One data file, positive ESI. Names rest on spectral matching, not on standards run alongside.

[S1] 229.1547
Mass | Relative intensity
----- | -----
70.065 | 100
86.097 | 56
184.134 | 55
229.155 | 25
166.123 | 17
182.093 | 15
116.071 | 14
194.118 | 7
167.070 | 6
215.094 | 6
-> C11H21N2O3+; most likely C11H20N2O3 as [M+H]+. No structure assigned. tR 45 s.
Peak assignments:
  70.065: C4H8N+
  86.097: C5H12N+
  116.071: C5H10NO2+
  166.123: C10H16NO+
  184.134: C10H18NO2+
  194.118: C11H16NO2+
  229.155: C11H21N2O3+ (precursor)

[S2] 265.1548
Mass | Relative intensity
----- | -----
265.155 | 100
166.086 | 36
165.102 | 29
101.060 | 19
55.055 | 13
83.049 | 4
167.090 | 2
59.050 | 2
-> The ion is C14H21N2O3+. tR 45 s.
Peak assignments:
  55.055: C4H7+
  59.050: C3H7O+
  83.049: C5H7O+
  101.060: C5H9O2+
  165.102: C9H13N2O+
  166.086: C9H12NO2+
  265.155: C14H21N2O3+ (precursor)

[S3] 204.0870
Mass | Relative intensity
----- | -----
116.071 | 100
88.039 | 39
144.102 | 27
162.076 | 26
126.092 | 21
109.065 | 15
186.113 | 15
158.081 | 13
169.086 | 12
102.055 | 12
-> C8H14NO5+; most likely C8H13NO5 as [M+H]+. No structure assigned. tR 46 s.
Peak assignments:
  88.039: C3H6NO2+
  102.055: C4H8NO2+
  109.065: C7H9O+
  116.071: C5H10NO2+
  126.092: C7H12NO+
  158.081: C7H12NO3+
  162.076: C6H12NO4+

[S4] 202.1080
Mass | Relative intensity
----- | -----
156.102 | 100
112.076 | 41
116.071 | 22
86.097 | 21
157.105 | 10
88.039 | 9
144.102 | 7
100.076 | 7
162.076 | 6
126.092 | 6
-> The ion is C9H16NO4+. tR 47 s.
Peak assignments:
  86.097: C5H12N+
  88.039: C3H6NO2+
  100.076: C5H10NO+
  112.076: C6H10NO+
  116.071: C5H10NO2+
  126.092: C7H12NO+
  144.102: C7H14NO2+
  156.102: C8H14NO2+
  162.076: C6H12NO4+

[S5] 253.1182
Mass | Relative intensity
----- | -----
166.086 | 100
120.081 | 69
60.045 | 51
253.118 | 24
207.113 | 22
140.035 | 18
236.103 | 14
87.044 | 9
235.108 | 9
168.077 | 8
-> Tentative: Ser-phe (C12H16N2O4, [M+H]+), NC(CO)C(=O)NC(Cc1ccccc1)C(=O)O, or a close isomer. tR 48 s.
Peak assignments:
  60.045: C2H6NO+
  120.081: C8H10N+
  166.086: C9H12NO2+
  207.113: C11H15N2O2+
  235.108: C12H15N2O3+
  253.118: C12H17N2O4+ (precursor)

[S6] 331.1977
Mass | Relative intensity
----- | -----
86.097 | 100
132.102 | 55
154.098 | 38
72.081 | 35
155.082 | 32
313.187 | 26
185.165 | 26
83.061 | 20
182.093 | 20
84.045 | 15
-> C14H27N4O5+; most likely C14H26N4O5 as [M+H]+. No structure assigned. tR 49 s.
Peak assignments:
  72.081: C4H10N+
  83.061: C4H7N2+
  84.045: C4H6NO+
  86.097: C5H12N+
  132.102: C6H14NO2+
  154.098: C7H12N3O+
  155.082: C7H11N2O2+
  182.093: C8H12N3O2+
  185.165: C10H21N2O+

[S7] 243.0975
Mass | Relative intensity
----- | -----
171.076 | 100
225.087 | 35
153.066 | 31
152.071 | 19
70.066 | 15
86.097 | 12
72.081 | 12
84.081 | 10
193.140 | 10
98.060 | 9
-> The ion is C10H15N2O5+. tR 50 s.
Peak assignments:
  70.066: C4H8N+
  72.081: C4H10N+
  84.081: C5H10N+
  86.097: C5H12N+
  98.060: C5H8NO+
  152.071: C8H10NO2+
  153.066: C7H9N2O2+
  171.076: C7H11N2O3+
  225.087: C10H13N2O4+

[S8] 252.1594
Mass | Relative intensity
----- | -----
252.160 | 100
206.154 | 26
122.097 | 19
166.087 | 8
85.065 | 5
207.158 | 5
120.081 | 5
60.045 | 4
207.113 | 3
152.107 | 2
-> The ion is C14H22NO3+. tR 51 s.
Peak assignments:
  60.045: C2H6NO+
  85.065: C5H9O+
  120.081: C8H10N+
  122.097: C8H12N+
  152.107: C9H14NO+
  166.087: C9H12NO2+
  206.154: C13H20NO+
  252.160: C14H22NO3+ (precursor)
